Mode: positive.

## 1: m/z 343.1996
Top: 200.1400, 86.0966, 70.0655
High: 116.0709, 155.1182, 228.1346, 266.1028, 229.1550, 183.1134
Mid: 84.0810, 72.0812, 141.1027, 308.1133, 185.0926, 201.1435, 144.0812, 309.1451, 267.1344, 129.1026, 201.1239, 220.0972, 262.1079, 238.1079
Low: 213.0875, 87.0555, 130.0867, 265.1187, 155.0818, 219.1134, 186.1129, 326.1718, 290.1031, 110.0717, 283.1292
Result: Likely formula C15H26N4O5 ([M+H]+, ion C15H27N4O5+). (p = 0.97).
Candidates for C15H26N4O5 [M+H]+, with the chance of each: Asn-Ile-Pro, CCC(C)C(NC(=O)C(N)CC(N)=O)C(=O)N1CCCC1C(=O)O (12%); Asn-Leu-Pro, CC(C)CC(NC(=O)C(N)CC(N)=O)C(=O)N1CCCC1C(=O)O (6%); not listed (82%)
Peaks: 70.0655 C4H8N+; 72.0812 C4H10N+; 84.0810 C5H10N+; 86.0966 C5H12N+; 116.0709 C5H10NO2+; 129.1026 C6H13N2O+; 141.1027 C7H13N2O+; 144.0812 C10H10N+; 155.1182 C8H15N2O+; 183.1134 C9H15N2O2+; 185.0926 C8H13N2O3+; 200.1400 C9H18N3O2+; 201.1239 C9H17N2O3+; 220.0972 C12H14NO3+; 228.1346 C10H18N3O3+; 229.1550 C11H21N2O3+; 238.1079 C12H16NO4+; 267.1344 C13H19N2O4+

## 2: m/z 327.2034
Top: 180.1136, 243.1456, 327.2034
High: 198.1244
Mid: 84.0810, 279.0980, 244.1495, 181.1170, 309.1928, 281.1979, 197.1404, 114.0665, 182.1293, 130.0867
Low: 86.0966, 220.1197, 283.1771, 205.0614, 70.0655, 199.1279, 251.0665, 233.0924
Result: Best ion formula, uncertain: C15H27N4O4+. (p = 0.83).
Peaks: 84.0810 C5H10N+; 114.0665 C4H8N3O+; 130.0867 C6H12NO2+; 180.1136 C9H14N3O+; 182.1293 C9H16N3O+; 197.1404 C9H17N4O+; 198.1244 C9H16N3O2+; 243.1456 C10H19N4O3+; 281.1979 C14H25N4O2+; 309.1928 C15H25N4O3+; 327.2034 C15H27N4O4+ precursor

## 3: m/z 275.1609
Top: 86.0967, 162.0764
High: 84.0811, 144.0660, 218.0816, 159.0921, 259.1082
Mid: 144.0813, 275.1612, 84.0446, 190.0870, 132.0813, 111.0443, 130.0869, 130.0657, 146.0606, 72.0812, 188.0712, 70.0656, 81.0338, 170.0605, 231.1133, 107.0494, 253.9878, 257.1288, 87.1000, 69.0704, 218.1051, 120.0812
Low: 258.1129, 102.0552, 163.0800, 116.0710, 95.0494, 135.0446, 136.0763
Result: Likely formula C12H22N2O5 ([M+H]+, ion C12H23N2O5+). Likely class: Carboxylic acids and derivatives. (p = 0.95).
Peaks: 69.0704 C5H9+; 70.0656 C4H8N+; 72.0812 C4H10N+; 81.0338 C5H5O+; 84.0446 C4H6NO+; 84.0811 C5H10N+; 86.0967 C5H12N+; 107.0494 C7H7O+; 111.0443 C6H7O2+; 120.0812 C8H10N+; 130.0657 C9H8N+; 130.0869 C6H12NO2+; 132.0813 C9H10N+; 144.0660 C6H10NO3+; 144.0813 C10H10N+; 146.0606 C9H8NO+; 159.0921 C10H11N2+; 162.0764 C6H12NO4+; 190.0870 C11H12NO2+; 275.1612 C12H23N2O5+ precursor

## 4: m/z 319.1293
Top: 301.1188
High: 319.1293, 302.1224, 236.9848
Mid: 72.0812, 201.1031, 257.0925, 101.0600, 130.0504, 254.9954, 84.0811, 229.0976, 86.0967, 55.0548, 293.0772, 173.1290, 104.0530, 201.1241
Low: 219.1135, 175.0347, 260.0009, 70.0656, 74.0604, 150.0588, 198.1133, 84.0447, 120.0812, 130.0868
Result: The ion is C16H19N2O5+. Another ion of the same compound would help confirm this. (p = 0.93).
Peaks: 55.0548 C4H7+; 72.0812 C4H10N+; 84.0811 C5H10N+; 86.0967 C5H12N+; 101.0600 C5H9O2+; 130.0504 C5H8NO3+; 201.1031 C12H13N2O+; 229.0976 C13H13N2O2+; 257.0925 C14H13N2O3+; 301.1188 C16H17N2O4+; 319.1293 C16H19N2O5+ precursor

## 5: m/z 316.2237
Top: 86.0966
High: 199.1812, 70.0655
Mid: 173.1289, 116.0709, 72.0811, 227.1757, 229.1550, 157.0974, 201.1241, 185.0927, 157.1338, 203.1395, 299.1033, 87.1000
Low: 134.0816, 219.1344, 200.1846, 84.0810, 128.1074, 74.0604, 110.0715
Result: Likely formula C15H29N3O4 ([M+H]+, ion C15H30N3O4+). (p = 0.96).
Peaks: 70.0655 C4H8N+; 72.0811 C4H10N+; 86.0966 C5H12N+; 116.0709 C5H10NO2+; 157.0974 C7H13N2O2+; 157.1338 C8H17N2O+; 173.1289 C8H17N2O2+; 185.0927 C8H13N2O3+; 199.1812 C11H23N2O+; 201.1241 C9H17N2O3+; 203.1395 C9H19N2O3+; 227.1757 C12H23N2O2+; 229.1550 C11H21N2O3+

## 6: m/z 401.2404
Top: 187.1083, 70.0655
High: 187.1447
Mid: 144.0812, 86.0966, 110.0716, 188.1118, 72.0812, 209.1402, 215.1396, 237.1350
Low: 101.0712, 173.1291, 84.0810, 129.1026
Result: Likely formula C18H32N4O6 ([M+H]+, ion C18H33N4O6+). (p = 0.98).
Candidates for C18H32N4O6 [M+H]+, with the chance of each: CCC(C)C(NC(=O)C(N)C(C)O)C(=O)N1CCCC1C(=O)NC(C)C(=O)O (in silico) (8%); CC(C)CC(NC(=O)C(N)C(C)O)C(=O)N1CCCC1C(=O)NC(C)C(=O)O (in silico) (6%); not listed (86%)
Peaks: 70.0655 C4H8N+; 72.0812 C4H10N+; 86.0966 C5H12N+; 110.0716 C5H8N3+; 144.0812 C10H10N+; 187.1083 C8H15N2O3+; 187.1447 C9H19N2O2+; 209.1402 C10H17N4O+; 215.1396 C10H19N2O3+; 237.1350 C11H17N4O2+

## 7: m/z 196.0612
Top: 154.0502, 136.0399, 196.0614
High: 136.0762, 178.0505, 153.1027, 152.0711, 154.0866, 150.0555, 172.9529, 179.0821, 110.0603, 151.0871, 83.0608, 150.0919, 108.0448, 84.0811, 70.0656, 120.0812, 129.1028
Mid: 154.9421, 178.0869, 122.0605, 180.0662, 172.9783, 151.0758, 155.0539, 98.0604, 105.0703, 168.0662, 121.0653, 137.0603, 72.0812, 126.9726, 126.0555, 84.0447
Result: Likely formula C9H9NO4 ([M+H]+, ion C9H10NO4+). (p = 0.97).
Candidates for C9H9NO4 [M+H]+, with the chance of each: N-Acetyl Mesalazine, CC(=O)Nc1ccc(O)c(C(=O)O)c1 (10%); not listed (90%)
Peaks: 84.0447 C4H6NO+; 98.0604 C5H8NO+; 105.0703 C8H9+; 108.0448 C6H6NO+; 110.0603 C6H8NO+; 121.0653 C8H9O+; 122.0605 C7H8NO+; 126.0555 C6H8NO2+; 136.0399 C7H6NO2+; 137.0603 C8H9O2+; 150.0555 C8H8NO2+; 152.0711 C8H10NO2+; 154.0502 C7H8NO3+; 168.0662 C8H10NO3+; 178.0505 C9H8NO3+; 196.0614 C9H10NO4+ precursor

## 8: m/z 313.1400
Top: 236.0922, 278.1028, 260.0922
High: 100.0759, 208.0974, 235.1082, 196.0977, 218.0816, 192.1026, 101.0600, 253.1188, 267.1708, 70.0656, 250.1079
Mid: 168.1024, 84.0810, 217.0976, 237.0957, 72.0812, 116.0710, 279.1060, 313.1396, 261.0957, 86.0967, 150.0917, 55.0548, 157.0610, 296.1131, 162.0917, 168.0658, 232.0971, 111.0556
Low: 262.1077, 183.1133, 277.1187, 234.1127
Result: Best ion formula, uncertain: C14H21N2O6+. (p = 0.78).
Peaks: 55.0548 C4H7+; 70.0656 C4H8N+; 72.0812 C4H10N+; 84.0810 C5H10N+; 86.0967 C5H12N+; 100.0759 C5H10NO+; 101.0600 C5H9O2+; 111.0556 C5H7N2O+; 116.0710 C5H10NO2+; 150.0917 C9H12NO+; 157.0610 C6H9N2O3+; 162.0917 C10H12NO+; 168.0658 C8H10NO3+; 168.1024 C9H14NO2+; 192.1026 C11H14NO2+; 196.0977 C10H14NO3+; 208.0974 C11H14NO3+; 217.0976 C12H13N2O2+; 218.0816 C12H12NO3+; 232.0971 C13H14NO3+; 235.1082 C12H15N2O3+; 236.0922 C12H14NO4+; 250.1079 C13H16NO4+; 253.1188 C12H17N2O4+; 260.0922 C14H14NO4+; 278.1028 C14H16NO5+; 296.1131 C14H18NO6+; 313.1396 C14H21N2O6+ precursor

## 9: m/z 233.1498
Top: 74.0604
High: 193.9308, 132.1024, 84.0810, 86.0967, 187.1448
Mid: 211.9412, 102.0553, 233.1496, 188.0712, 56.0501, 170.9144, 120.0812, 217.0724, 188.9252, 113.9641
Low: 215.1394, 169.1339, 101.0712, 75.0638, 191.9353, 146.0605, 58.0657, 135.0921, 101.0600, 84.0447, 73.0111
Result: Likely formula C10H20N2O4 ([M+H]+, ion C10H21N2O4+). (p = 0.95).
Candidates for C10H20N2O4 [M+H]+, with the chance of each: Threonylleucine, CC(C)CC(NC(=O)C(N)C(C)O)C(=O)O (17%); Thr-Ile, CCC(C)C(NC(=O)C(N)C(C)O)C(=O)O (5%); not listed (78%)
Peaks: 56.0501 C3H6N+; 74.0604 C3H8NO+; 84.0810 C5H10N+; 86.0967 C5H12N+; 102.0553 C4H8NO2+; 120.0812 C8H10N+; 132.1024 C6H14NO2+; 187.1448 C9H19N2O2+; 233.1496 C10H21N2O4+ precursor

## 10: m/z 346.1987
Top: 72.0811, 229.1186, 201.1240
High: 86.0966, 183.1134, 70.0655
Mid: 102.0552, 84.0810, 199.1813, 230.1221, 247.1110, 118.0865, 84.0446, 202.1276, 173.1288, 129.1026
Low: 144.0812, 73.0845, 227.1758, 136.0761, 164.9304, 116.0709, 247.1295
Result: Likely formula C15H27N3O6 ([M+H]+, ion C15H28N3O6+). (p = 0.97).
Peaks: 70.0655 C4H8N+; 72.0811 C4H10N+; 84.0446 C4H6NO+; 84.0810 C5H10N+; 86.0966 C5H12N+; 102.0552 C4H8NO2+; 118.0865 C5H12NO2+; 129.1026 C6H13N2O+; 173.1288 C8H17N2O2+; 183.1134 C9H15N2O2+; 199.1813 C11H23N2O+; 201.1240 C9H17N2O3+; 229.1186 C10H17N2O4+

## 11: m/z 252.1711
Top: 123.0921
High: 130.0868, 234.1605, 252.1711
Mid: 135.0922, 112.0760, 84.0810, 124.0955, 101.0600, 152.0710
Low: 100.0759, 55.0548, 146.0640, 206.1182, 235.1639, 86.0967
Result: The ion is C13H22N3O2+. (p = 0.90).
Peaks: 84.0810 C5H10N+; 101.0600 C5H9O2+; 112.0760 C6H10NO+; 123.0921 C7H11N2+; 130.0868 C6H12NO2+; 135.0922 C8H11N2+; 152.0710 C8H10NO2+; 234.1605 C13H20N3O+; 252.1711 C13H22N3O2+ precursor

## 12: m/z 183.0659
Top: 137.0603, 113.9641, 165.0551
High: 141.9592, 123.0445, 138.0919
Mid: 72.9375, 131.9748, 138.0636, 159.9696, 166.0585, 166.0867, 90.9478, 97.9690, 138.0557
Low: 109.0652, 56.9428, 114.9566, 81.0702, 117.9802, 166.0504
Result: Likely formula C9H10O4 ([M+H]+, ion C9H11O4+). (p = 0.95).
Candidates for C9H10O4 [M+H]+, with the chance of each: 3,5-Dihydroxyphenylpropionoic acid, O=C(O)CCc1cc(O)cc(O)c1 (31%); Dictyofuran A, Cc1cc2c(o1)CC(O)C(O)C2=O (5%); Cc1cc(CCC(=O)O)oc(=O)c1 (in silico) (3%); not listed (61%)
Peaks: 123.0445 C7H7O2+; 137.0603 C8H9O2+; 165.0551 C9H9O3+

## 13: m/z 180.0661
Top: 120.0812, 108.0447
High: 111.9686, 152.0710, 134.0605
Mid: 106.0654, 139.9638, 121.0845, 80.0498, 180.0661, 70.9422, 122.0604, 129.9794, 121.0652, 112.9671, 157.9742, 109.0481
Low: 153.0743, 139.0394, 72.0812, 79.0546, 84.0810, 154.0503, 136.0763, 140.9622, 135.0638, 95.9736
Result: The ion is C9H10NO3+. (p = 0.99).
Candidates, with the chance of each: 2-[2-formyl-5-(hydroxymethyl)pyrrol-1-yl]propanoic acid, CC(C(=O)O)n1c(C=O)ccc1CO as [M+H-H2O]+ (in silico) (12%); CC1C(=O)OCc2ccc(C=O)n21 as [M+H]+ (8%); not listed (80%)
Peaks: 80.0498 C5H6N+; 106.0654 C7H8N+; 108.0447 C6H6NO+; 121.0652 C8H9O+; 122.0604 C7H8NO+; 134.0605 C8H8NO+; 152.0710 C8H10NO2+; 180.0661 C9H10NO3+ precursor

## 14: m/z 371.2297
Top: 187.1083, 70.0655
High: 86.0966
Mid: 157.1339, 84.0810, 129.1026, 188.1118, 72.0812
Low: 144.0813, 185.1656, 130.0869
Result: Likely formula C17H30N4O5 ([M+H]+, ion C17H31N4O5+). (p = 0.99).
Peaks: 70.0655 C4H8N+; 72.0812 C4H10N+; 84.0810 C5H10N+; 86.0966 C5H12N+; 129.1026 C6H13N2O+; 157.1339 C8H17N2O+; 187.1083 C8H15N2O3+

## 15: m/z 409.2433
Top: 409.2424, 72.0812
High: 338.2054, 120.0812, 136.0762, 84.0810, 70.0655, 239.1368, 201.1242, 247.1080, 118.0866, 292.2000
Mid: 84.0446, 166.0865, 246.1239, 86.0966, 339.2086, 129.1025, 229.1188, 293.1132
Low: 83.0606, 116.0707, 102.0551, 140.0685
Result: Likely formula C18H34N4O5 ([M+Na]+, ion C18H34N4NaO5+). Likely class: Polypeptides. Another ion of the same compound would help confirm this. (p = 0.93).
Peaks: 70.0655 C4H8N+; 72.0812 C4H10N+; 83.0606 C4H7N2+; 84.0446 C4H6NO+; 84.0810 C5H10N+; 86.0966 C5H12N+; 102.0551 C4H8NO2+; 116.0707 C5H10NO2+; 118.0866 C5H12NO2+; 120.0812 C8H10N+; 129.1025 C6H13N2O+; 136.0762 C8H10NO+; 140.0685 C5H11NNaO2+; 166.0865 C9H12NO2+; 201.1242 C9H17N2O3+; 229.1188 C10H17N2O4+; 239.1368 C10H20N2NaO3+; 246.1239 C13H19NaO3+•; 292.2000 C14H27N3NaO2+; 338.2054 C15H29N3NaO4+; 409.2424 C18H34N4NaO5+ precursor

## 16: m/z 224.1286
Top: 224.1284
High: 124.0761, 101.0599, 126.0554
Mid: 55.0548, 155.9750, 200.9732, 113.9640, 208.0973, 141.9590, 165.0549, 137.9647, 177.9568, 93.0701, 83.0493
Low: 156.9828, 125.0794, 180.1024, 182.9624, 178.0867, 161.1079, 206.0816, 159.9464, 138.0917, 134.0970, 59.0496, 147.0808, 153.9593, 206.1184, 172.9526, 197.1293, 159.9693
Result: The ion is C12H18NO3+. (p = 0.99).
Peaks: 55.0548 C4H7+; 83.0493 C5H7O+; 93.0701 C7H9+; 101.0599 C5H9O2+; 124.0761 C7H10NO+; 126.0554 C6H8NO2+; 138.0917 C8H12NO+; 165.0549 C9H9O3+; 178.0867 C10H12NO2+; 180.1024 C10H14NO2+; 208.0973 C11H14NO3+; 224.1284 C12H18NO3+ precursor

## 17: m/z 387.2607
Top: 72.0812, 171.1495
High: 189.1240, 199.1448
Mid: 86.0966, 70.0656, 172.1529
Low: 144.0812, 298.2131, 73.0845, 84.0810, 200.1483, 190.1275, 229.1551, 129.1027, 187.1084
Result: Likely formula C18H34N4O5 ([M+H]+, ion C18H35N4O5+). (p = 0.99).
Candidates for C18H34N4O5 [M+H]+, with the chance of each: CC(NC(=O)C(NC(=O)C(NC(=O)C(N)C(C)C)C(C)C)C(C)C)C(=O)O (in silico) (14%); not listed (86%)
Peaks: 70.0656 C4H8N+; 72.0812 C4H10N+; 86.0966 C5H12N+; 171.1495 C9H19N2O+; 189.1240 C8H17N2O3+; 199.1448 C10H19N2O2+

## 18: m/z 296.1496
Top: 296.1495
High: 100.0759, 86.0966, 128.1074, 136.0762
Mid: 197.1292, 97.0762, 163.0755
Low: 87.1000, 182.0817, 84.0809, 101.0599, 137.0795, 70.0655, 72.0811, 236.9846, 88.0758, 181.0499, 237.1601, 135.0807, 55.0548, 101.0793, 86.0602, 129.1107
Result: Likely formula C15H21NO5 ([M+H]+, ion C15H22NO5+). (p = 0.94).
Peaks: 70.0655 C4H8N+; 72.0811 C4H10N+; 84.0809 C5H10N+; 86.0966 C5H12N+; 100.0759 C5H10NO+; 101.0599 C5H9O2+; 128.1074 C7H14NO+; 136.0762 C8H10NO+; 163.0755 C10H11O2+; 182.0817 C9H12NO3+; 296.1495 C15H22NO5+ precursor
